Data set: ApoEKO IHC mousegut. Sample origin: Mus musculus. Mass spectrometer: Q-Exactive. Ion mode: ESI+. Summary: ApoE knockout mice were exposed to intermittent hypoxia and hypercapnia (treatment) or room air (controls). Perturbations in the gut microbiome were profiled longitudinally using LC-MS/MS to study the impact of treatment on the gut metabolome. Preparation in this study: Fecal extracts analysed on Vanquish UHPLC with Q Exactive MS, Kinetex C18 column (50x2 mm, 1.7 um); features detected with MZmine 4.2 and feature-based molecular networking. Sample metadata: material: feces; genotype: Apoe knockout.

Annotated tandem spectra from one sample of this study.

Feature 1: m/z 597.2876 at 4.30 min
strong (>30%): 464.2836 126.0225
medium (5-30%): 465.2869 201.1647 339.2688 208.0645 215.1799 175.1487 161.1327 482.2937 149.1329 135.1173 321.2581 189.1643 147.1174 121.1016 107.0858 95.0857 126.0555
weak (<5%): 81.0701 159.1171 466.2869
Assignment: [M+NH4]+ of C26H45NO9S2: Taurochenodeoxycholic acid 3-sulfate, CC(CCC(=O)NCCS(=O)(=O)O)C1CCC2C3C(O)CC4CC(OS(=O)(=O)O)CCC4(C)C3CCC12C, or an isomer much like it. Class: Steroids and steroid derivatives.
Annotated peaks: 81.0701: C6H9+; 95.0857: C7H11+; 107.0858: C8H11+; 121.1016: C9H13+; 126.0225: C2H8NO3S+; 126.0555: C6H8NO2+; 135.1173: C10H15+; 147.1174: C11H15+; 149.1329: C11H17+; 159.1171: C12H15+; 161.1327: C12H17+; 175.1487: C13H19+; 189.1643: C14H21+; 201.1647: C15H21+; 208.0645: C7H14NO4S+; 215.1799: C16H23+; 339.2688: C24H35O+
Possible structures for C26H45NO9S2 [M+NH4]+ (probability): 0.38 Taurochenodeoxycholic acid 3-sulfate, CC(CCC(=O)NCCS(=O)(=O)O)C1CCC2C3C(O)CC4CC(OS(=O)(=O)O)CCC4(C)C3CCC12C; 0.12 Taurochenodeoxycholic acid 7-sulfate, CC(CCC(=O)NCCS(=O)(=O)O)C1CCC2C3C(OS(=O)(=O)O)CC4CC(O)CCC4(C)C3CCC12C; 0.09 taurodeoxycholic acid 3-sulfate, CC(CCC(=O)NCCS(=O)(=O)O)C1CCC2C3CCC4CC(OS(=O)(=O)O)CCC4(C)C3CC(O)C12C; 0.41 something else

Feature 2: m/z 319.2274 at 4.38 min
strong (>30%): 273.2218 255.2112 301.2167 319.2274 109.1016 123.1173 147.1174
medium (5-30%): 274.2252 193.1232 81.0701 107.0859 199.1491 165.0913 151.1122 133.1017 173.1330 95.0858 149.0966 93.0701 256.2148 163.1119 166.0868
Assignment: The ion is C20H31O3+. Class: Prenol lipids.
Annotated peaks: 81.0701: C6H9+; 93.0701: C7H9+; 95.0858: C7H11+; 107.0859: C8H11+; 109.1016: C8H13+; 123.1173: C9H15+; 133.1017: C10H13+; 147.1174: C11H15+; 149.0966: C10H13O+; 151.1122: C10H15O+; 163.1119: C11H15O+; 165.0913: C10H13O2+; 173.1330: C13H17+; 193.1232: C12H17O2+; 199.1491: C15H19+; 255.2112: C19H27+ (CH2O2 + H2O lost); 273.2218: C19H29O+ (CH2O2 lost); 301.2167: C20H29O2+ (H2O lost); 319.2274: precursor

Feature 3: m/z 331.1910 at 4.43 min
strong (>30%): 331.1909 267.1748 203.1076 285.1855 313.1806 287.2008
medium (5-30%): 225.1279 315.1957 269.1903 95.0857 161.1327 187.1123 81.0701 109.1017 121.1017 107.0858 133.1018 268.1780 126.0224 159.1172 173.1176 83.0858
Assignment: The ion is C20H27O4+.
Annotated peaks: 81.0701: C6H9+; 83.0858: C6H11+; 95.0857: C7H11+; 107.0858: C8H11+; 109.1017: C8H13+; 121.1017: C9H13+; 133.1018: C10H13+; 159.1172: C12H15+; 161.1327: C12H17+; 173.1176: C9H17O3+; 187.1123: C13H15O+; 203.1076: C13H15O2+; 225.1279: C16H17O+; 267.1748: C19H23O+ (CH2O2 + H2O lost); 269.1903: C19H25O+ (CH2O3 lost); 285.1855: C19H25O2+ (CH2O2 lost); 287.2008: C19H27O2+ (CO2 lost); 313.1806: C20H25O3+ (H2O lost); 331.1909: precursor

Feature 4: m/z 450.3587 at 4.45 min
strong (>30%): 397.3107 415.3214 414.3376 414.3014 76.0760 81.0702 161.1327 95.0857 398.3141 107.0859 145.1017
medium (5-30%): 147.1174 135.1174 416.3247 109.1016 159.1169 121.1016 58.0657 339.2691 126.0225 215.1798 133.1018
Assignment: The ion is C27H48NO4+. Class: Steroids and steroid derivatives.
Annotated peaks: 58.0657: C3H8N+; 76.0760: C3H10NO+; 81.0702: C6H9+; 95.0857: C7H11+; 107.0859: C8H11+; 109.1016: C8H13+; 121.1016: C9H13+; 133.1018: C10H13+; 135.1174: C10H15+; 145.1017: C11H13+; 147.1174: C11H15+; 159.1169: C12H15+; 161.1327: C12H17+; 215.1798: C16H23+; 339.2691: C24H35O+; 397.3107: C27H41O2+ (2 H2O + NH3 lost); 414.3376: C27H44NO2+ (2 H2O lost); 415.3214: C27H43O3+ (H2O + NH3 lost)

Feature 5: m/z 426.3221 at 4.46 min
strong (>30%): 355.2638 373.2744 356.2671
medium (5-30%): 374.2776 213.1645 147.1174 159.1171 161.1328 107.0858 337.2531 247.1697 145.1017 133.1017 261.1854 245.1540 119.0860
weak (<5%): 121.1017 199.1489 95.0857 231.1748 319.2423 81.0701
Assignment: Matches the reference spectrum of cholic acid. Formula C24H40O5, ion [M+NH4]+, structure CC(CCC(=O)O)C1CCC2C3C(O)CC4CC(O)CCC4(C)C3CC(O)C12C. No standard was run, so an isomer is possible. Compound class: Lipids and lipid-like molecules / Steroids and steroid derivatives.
Annotated peaks: 81.0701: C6H9+; 95.0857: C7H11+; 107.0858: C8H11+; 119.0860: C9H11+; 121.1017: C9H13+; 133.1017: C10H13+; 145.1017: C11H13+; 147.1174: C11H15+; 159.1171: C12H15+; 161.1328: C12H17+; 199.1489: C15H19+; 213.1645: C16H21+; 337.2531: C24H33O+ (H11NO4 lost); 355.2638: C24H35O2+ (H9NO3 lost); 373.2744: C24H37O3+ (2 H2O + NH3 lost)

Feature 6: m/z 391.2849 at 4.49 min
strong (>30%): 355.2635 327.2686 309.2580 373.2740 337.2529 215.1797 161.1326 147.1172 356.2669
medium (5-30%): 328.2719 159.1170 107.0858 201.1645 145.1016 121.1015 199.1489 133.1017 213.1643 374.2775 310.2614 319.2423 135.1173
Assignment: [M+H]+, C24H38O4, CC(CCC(=O)O)C1CCC2C3CCC4CC(O)CCC4(C)C3CC(=O)C12C, 12-Ketolithocholic acid [level 2] No standard was run, so an isomer is possible. Belongs to Steroids and steroid derivatives.
Annotated peaks: 107.0858: C8H11+; 121.1015: C9H13+; 133.1017: C10H13+; 135.1173: C10H15+; 145.1016: C11H13+; 147.1172: C11H15+; 159.1170: C12H15+; 161.1326: C12H17+; 199.1489: C15H19+; 201.1645: C15H21+; 213.1643: C16H21+; 215.1797: C16H23+; 309.2580: C23H33+ (CH6O4 lost); 319.2423: C24H31+ (H8O4 lost); 327.2686: C23H35O+ (CH2O2 + H2O lost); 337.2529: C24H33O+ (3 H2O lost); 355.2635: C24H35O2+ (2 H2O lost); 373.2740: C24H37O3+ (H2O lost)

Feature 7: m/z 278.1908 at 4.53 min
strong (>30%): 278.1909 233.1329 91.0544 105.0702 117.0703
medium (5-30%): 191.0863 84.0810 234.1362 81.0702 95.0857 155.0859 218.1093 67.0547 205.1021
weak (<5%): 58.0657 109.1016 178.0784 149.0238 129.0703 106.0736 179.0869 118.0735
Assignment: Tentative: Amitriptyline (C20H23N, [M+H]+), CN(C)CCC=C1c2ccccc2CCc2ccccc21, or a close isomer. Compound class: Benzenoids / Dibenzocycloheptenes.
Annotated peaks: 58.0657: C3H8N+; 84.0810: C5H10N+; 91.0544: C7H7+; 105.0702: C8H9+; 117.0703: C9H9+; 129.0703: C10H9+; 155.0859: C12H11+; 179.0869: C14H11+ (C6H13N lost); 191.0863: C15H11+ (C5H13N lost); 205.1021: C16H13+ (C4H11N lost); 218.1093: C17H14+•; 233.1329: C18H17+ (C2H7N lost); 278.1909: precursor

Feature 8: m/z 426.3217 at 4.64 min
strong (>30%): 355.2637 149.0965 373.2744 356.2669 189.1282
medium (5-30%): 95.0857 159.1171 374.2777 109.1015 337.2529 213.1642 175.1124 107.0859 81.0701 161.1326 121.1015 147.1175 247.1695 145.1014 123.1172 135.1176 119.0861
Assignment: Formula C24H40O5, ion [M+NH4]+. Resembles cholic acid (CC(CCC(=O)O)C1CCC2C3C(O)CC4CC(O)CCC4(C)C3CC(O)C12C) but not peak for peak; possibly an isomer. Class: Lipids and lipid-like molecules > Steroids and steroid derivatives.
Annotated peaks: 81.0701: C6H9+; 95.0857: C7H11+; 107.0859: C8H11+; 119.0861: C9H11+; 121.1015: C9H13+; 135.1176: C10H15+; 145.1014: C11H13+; 147.1175: C11H15+; 159.1171: C12H15+; 161.1326: C12H17+; 213.1642: C16H21+; 337.2529: C24H33O+ (H11NO4 lost); 355.2637: C24H35O2+ (H9NO3 lost); 373.2744: C24H37O3+ (2 H2O + NH3 lost)

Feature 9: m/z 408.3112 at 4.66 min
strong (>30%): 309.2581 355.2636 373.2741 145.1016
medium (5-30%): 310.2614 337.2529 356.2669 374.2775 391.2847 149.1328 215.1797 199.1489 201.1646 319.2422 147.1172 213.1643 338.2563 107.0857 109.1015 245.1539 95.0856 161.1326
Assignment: Formula C24H38O4, ion [M+NH4]+. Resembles 12-Ketolithocholic acid (CC(CCC(=O)O)C1CCC2C3CCC4CC(O)CCC4(C)C3CC(=O)C12C) but not peak for peak; possibly an isomer. (Steroids and steroid derivatives).
Annotated peaks: 95.0856: C7H11+; 107.0857: C8H11+; 109.1015: C8H13+; 145.1016: C11H13+; 147.1172: C11H15+; 149.1328: C11H17+; 161.1326: C12H17+; 199.1489: C15H19+; 201.1646: C15H21+; 213.1643: C16H21+; 215.1797: C16H23+; 309.2581: C23H33+ (CH9NO4 lost); 337.2529: C24H33O+ (H9NO3 lost); 355.2636: C24H35O2+ (2 H2O + NH3 lost); 373.2741: C24H37O3+ (H2O + NH3 lost); 391.2847: C24H39O4+ (NH3 lost)

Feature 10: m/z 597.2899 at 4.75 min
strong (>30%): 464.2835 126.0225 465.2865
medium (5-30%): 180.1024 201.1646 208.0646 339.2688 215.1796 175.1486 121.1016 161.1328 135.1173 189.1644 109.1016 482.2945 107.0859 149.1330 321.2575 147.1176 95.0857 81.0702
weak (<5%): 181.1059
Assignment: [M+NH4]+ of C26H45NO9S2: Taurochenodeoxycholic acid 3-sulfate, CC(CCC(=O)NCCS(=O)(=O)O)C1CCC2C3C(O)CC4CC(OS(=O)(=O)O)CCC4(C)C3CCC12C, or an isomer much like it. Class: Steroids and steroid derivatives.
Annotated peaks: 81.0702: C6H9+; 95.0857: C7H11+; 107.0859: C8H11+; 109.1016: C8H13+; 121.1016: C9H13+; 126.0225: C2H8NO3S+; 135.1173: C10H15+; 147.1176: C11H15+; 149.1330: C11H17+; 161.1328: C12H17+; 175.1486: C13H19+; 180.1024: C10H14NO2+; 189.1644: C14H21+; 201.1646: C15H21+; 208.0646: C7H14NO4S+; 215.1796: C16H23+; 339.2688: C24H35O+
Possible structures for C26H45NO9S2 [M+NH4]+ (probability): 0.38 Taurochenodeoxycholic acid 3-sulfate, CC(CCC(=O)NCCS(=O)(=O)O)C1CCC2C3C(O)CC4CC(OS(=O)(=O)O)CCC4(C)C3CCC12C; 0.12 Taurochenodeoxycholic acid 7-sulfate, CC(CCC(=O)NCCS(=O)(=O)O)C1CCC2C3C(OS(=O)(=O)O)CC4CC(O)CCC4(C)C3CCC12C; 0.09 taurodeoxycholic acid 3-sulfate, CC(CCC(=O)NCCS(=O)(=O)O)C1CCC2C3CCC4CC(OS(=O)(=O)O)CCC4(C)C3CC(O)C12C; 0.41 something else

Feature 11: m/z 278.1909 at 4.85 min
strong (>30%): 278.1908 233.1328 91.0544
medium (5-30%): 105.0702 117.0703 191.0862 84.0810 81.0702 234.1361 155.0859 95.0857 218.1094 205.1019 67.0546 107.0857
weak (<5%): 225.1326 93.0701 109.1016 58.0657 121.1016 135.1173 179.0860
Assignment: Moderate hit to Amitriptyline, CN(C)CCC=C1c2ccccc2CCc2ccccc21; C20H23N as [M+H]+. The formula is firmer than the structure. Compound class: Benzenoids / Dibenzocycloheptenes.
Annotated peaks: 58.0657: C3H8N+; 84.0810: C5H10N+; 91.0544: C7H7+; 105.0702: C8H9+; 117.0703: C9H9+; 155.0859: C12H11+; 179.0860: C14H11+ (C6H13N lost); 191.0862: C15H11+ (C5H13N lost); 205.1019: C16H13+ (C4H11N lost); 218.1094: C17H14+•; 233.1328: C18H17+ (C2H7N lost); 278.1908: precursor

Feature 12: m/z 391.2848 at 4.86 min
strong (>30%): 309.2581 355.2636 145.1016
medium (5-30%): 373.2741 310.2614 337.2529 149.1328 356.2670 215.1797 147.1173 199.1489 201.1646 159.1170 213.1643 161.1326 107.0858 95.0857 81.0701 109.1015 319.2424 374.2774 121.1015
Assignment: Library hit: 12-Ketolithocholic acid; C24H38O4; [M+H]+; CC(CCC(=O)O)C1CCC2C3CCC4CC(O)CCC4(C)C3CC(=O)C12C. Compound class: Lipids and lipid-like molecules > Steroids and steroid derivatives.
Annotated peaks: 81.0701: C6H9+; 95.0857: C7H11+; 107.0858: C8H11+; 109.1015: C8H13+; 121.1015: C9H13+; 145.1016: C11H13+; 147.1173: C11H15+; 149.1328: C11H17+; 159.1170: C12H15+; 161.1326: C12H17+; 199.1489: C15H19+; 201.1646: C15H21+; 213.1643: C16H21+; 215.1797: C16H23+; 309.2581: C23H33+ (CH6O4 lost); 319.2424: C24H31+ (H8O4 lost); 337.2529: C24H33O+ (3 H2O lost); 355.2636: C24H35O2+ (2 H2O lost); 373.2741: C24H37O3+ (H2O lost)

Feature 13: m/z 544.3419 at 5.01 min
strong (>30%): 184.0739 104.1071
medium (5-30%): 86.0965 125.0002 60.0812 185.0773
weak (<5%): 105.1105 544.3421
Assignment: lysophosphatidylcholine; LPC 20:4; C28H50NO7P; [M+H]+. The chain is known only by its carbons and double bonds.
Annotated peaks: 60.0812: C3H10N+; 86.0965: C5H12N+; 104.1071: C5H14NO+; 125.0002: C2H6O4P+; 184.0739: C5H15NO4P+; 544.3421: precursor

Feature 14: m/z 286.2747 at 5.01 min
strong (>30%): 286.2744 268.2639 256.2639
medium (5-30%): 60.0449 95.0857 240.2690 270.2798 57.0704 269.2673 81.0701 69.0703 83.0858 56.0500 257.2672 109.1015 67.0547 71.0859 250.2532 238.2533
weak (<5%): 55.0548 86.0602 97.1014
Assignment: The ion is C17H36NO2+. Class: Organooxygen compounds.
Annotated peaks: 55.0548: C4H7+; 56.0500: C3H6N+; 57.0704: C4H9+; 60.0449: C2H6NO+; 67.0547: C5H7+; 69.0703: C5H9+; 71.0859: C5H11+; 81.0701: C6H9+; 83.0858: C6H11+; 86.0602: C4H8NO+; 95.0857: C7H11+; 97.1014: C7H13+; 109.1015: C8H13+; 238.2533: C16H32N+ (CH4O2 lost); 240.2690: C16H34N+ (CH2O2 lost); 250.2532: C17H32N+ (2 H2O lost); 256.2639: C16H34NO+ (CH2O lost); 268.2639: C17H34NO+ (H2O lost); 286.2744: precursor

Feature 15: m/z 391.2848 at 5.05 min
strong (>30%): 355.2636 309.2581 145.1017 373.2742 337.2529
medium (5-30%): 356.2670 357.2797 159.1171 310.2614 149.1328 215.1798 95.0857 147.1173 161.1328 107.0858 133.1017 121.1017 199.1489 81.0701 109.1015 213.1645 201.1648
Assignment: [M+H]+, C24H38O4, CC(CCC(=O)O)C1CCC2C3CCC4CC(O)CCC4(C)C3CC(=O)C12C, 12-Ketolithocholic acid [level 2]. (Lipids and lipid-like molecules > Steroids and steroid derivatives).
Annotated peaks: 81.0701: C6H9+; 95.0857: C7H11+; 107.0858: C8H11+; 109.1015: C8H13+; 121.1017: C9H13+; 133.1017: C10H13+; 145.1017: C11H13+; 147.1173: C11H15+; 149.1328: C11H17+; 159.1171: C12H15+; 161.1328: C12H17+; 199.1489: C15H19+; 201.1648: C15H21+; 213.1645: C16H21+; 215.1798: C16H23+; 309.2581: C23H33+ (CH6O4 lost); 337.2529: C24H33O+ (3 H2O lost); 355.2636: C24H35O2+ (2 H2O lost); 373.2742: C24H37O3+ (H2O lost)

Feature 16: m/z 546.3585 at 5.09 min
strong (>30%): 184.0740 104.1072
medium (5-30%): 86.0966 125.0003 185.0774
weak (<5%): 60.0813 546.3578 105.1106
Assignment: [M+H]+ of LPC 20:3, C28H52NO7P (rule-based lipid annotation). The chain is known only by its carbons and double bonds.
Annotated peaks: 60.0813: C3H10N+; 86.0966: C5H12N+; 104.1072: C5H14NO+; 125.0003: C2H6O4P+; 184.0740: C5H15NO4P+; 546.3578: precursor

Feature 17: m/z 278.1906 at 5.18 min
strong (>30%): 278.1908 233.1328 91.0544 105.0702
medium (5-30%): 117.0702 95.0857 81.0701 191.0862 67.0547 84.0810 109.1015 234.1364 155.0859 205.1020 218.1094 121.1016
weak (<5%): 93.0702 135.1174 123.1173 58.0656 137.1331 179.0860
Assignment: Level 3: C20H23N | [M+H]+ | Amitriptyline or isomer | CN(C)CCC=C1c2ccccc2CCc2ccccc21. (Benzenoids > Dibenzocycloheptenes).
Annotated peaks: 58.0656: C3H8N+; 84.0810: C5H10N+; 91.0544: C7H7+; 105.0702: C8H9+; 117.0702: C9H9+; 155.0859: C12H11+; 179.0860: C14H11+ (C6H13N lost); 191.0862: C15H11+ (C5H13N lost); 205.1020: C16H13+ (C4H11N lost); 218.1094: C17H14+•; 233.1328: C18H17+ (C2H7N lost); 278.1908: precursor

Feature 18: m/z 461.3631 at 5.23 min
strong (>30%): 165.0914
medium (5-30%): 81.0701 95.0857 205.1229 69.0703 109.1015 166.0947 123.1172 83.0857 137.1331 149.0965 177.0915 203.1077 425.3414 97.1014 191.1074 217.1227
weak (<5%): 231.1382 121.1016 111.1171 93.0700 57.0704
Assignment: The ion is C29H49O4+. Class: Prenol lipids.
Annotated peaks: 69.0703: C5H9+; 81.0701: C6H9+; 83.0857: C6H11+; 95.0857: C7H11+; 97.1014: C7H13+; 109.1015: C8H13+; 121.1016: C9H13+; 123.1172: C9H15+; 137.1331: C10H17+; 149.0965: C10H13O+; 165.0914: C10H13O2+; 177.0915: C11H13O2+; 191.1074: C12H15O2+; 203.1077: C13H15O2+; 205.1229: C13H17O2+; 217.1227: C14H17O2+; 231.1382: C15H19O2+; 425.3414: C29H45O2+ (2 H2O lost)

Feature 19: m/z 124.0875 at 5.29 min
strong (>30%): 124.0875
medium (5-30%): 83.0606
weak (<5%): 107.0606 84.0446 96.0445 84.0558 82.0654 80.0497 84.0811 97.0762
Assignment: The ion is C6H10N3+. Class: Diazines.
Annotated peaks: 80.0497: C5H6N+ (CH4N2 lost); 82.0654: C5H8N+ (CH2N2 lost); 83.0606: C4H7N2+ (C2H3N lost); 84.0558: C3H6N3+ (C3H4 lost); 84.0811: C5H10N+ (CN2 lost); 97.0762: C5H9N2+ (HCN lost); 107.0606: C6H7N2+ (NH3 lost); 124.0875: precursor

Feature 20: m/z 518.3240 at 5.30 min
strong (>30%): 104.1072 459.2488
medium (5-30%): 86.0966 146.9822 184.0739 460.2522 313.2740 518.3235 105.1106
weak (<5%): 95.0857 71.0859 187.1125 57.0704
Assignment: C24H50NO7P, seen as [M+Na]+: LPC 16:0. Branching and the place of the chain on the backbone are not determined. Class: lysophosphatidylcholine.
Annotated peaks: 57.0704: C4H9+; 71.0859: C5H11+; 86.0966: C5H12N+; 95.0857: C7H11+; 104.1072: C5H14NO+; 146.9822: C2H5NaO4P+; 313.2740: C19H37O3+; 459.2488: C21H41NaO7P+ (C3H9N lost); 518.3235: precursor

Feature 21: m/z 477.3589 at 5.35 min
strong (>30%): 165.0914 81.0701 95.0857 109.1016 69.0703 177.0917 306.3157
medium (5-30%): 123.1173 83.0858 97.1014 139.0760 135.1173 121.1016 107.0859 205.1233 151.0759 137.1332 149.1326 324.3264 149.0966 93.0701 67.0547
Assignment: The ion is C29H49O5+. Class: Prenol lipids.
Annotated peaks: 67.0547: C5H7+; 69.0703: C5H9+; 81.0701: C6H9+; 83.0858: C6H11+; 93.0701: C7H9+; 95.0857: C7H11+; 97.1014: C7H13+; 107.0859: C8H11+; 109.1016: C8H13+; 121.1016: C9H13+; 123.1173: C9H15+; 135.1173: C10H15+; 137.1332: C10H17+; 139.0760: C8H11O2+; 149.0966: C10H13O+; 149.1326: C11H17+; 151.0759: C9H11O2+; 165.0914: C10H13O2+; 177.0917: C11H13O2+; 205.1233: C13H17O2+

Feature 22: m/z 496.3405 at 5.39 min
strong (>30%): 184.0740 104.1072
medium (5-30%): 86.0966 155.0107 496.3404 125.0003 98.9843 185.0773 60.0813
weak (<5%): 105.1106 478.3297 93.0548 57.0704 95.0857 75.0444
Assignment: LPC 16:0, C24H50NO7P, [M+H]+; lysophosphatidylcholine by its class-specific fragments.
Annotated peaks: 60.0813: C3H10N+; 86.0966: C5H12N+; 98.9843: H4O4P+; 104.1072: C5H14NO+; 125.0003: C2H6O4P+; 155.0107: C3H8O5P+; 184.0740: C5H15NO4P+; 496.3404: precursor

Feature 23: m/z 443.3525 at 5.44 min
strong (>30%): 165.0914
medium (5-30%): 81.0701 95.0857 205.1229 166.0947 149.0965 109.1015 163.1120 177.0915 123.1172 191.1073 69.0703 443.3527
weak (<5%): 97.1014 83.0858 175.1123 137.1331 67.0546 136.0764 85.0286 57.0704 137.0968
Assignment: The ion is C29H47O3+. Class: Prenol lipids.
Annotated peaks: 69.0703: C5H9+; 81.0701: C6H9+; 95.0857: C7H11+; 109.1015: C8H13+; 123.1172: C9H15+; 149.0965: C10H13O+; 163.1120: C11H15O+; 165.0914: C10H13O2+; 177.0915: C11H13O2+; 191.1073: C12H15O2+; 205.1229: C13H17O2+; 443.3527: precursor

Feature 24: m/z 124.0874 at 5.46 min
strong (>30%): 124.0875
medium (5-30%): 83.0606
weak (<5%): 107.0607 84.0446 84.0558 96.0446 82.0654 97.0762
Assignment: The ion is C6H10N3+. Class: Diazines.
Annotated peaks: 82.0654: C5H8N+ (CH2N2 lost); 83.0606: C4H7N2+ (C2H3N lost); 84.0558: C3H6N3+ (C3H4 lost); 97.0762: C5H9N2+ (HCN lost); 107.0607: C6H7N2+ (NH3 lost); 124.0875: precursor

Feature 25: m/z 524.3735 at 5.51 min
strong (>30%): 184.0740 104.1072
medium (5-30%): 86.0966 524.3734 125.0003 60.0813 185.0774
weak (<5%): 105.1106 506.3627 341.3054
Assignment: Level 3: LPC 18:0 | C26H54NO7P | [M+H]+. The spectrum gives chain length, not branching or attachment site.
Annotated peaks: 60.0813: C3H10N+; 86.0966: C5H12N+; 104.1072: C5H14NO+; 125.0003: C2H6O4P+; 184.0740: C5H15NO4P+; 524.3734: precursor
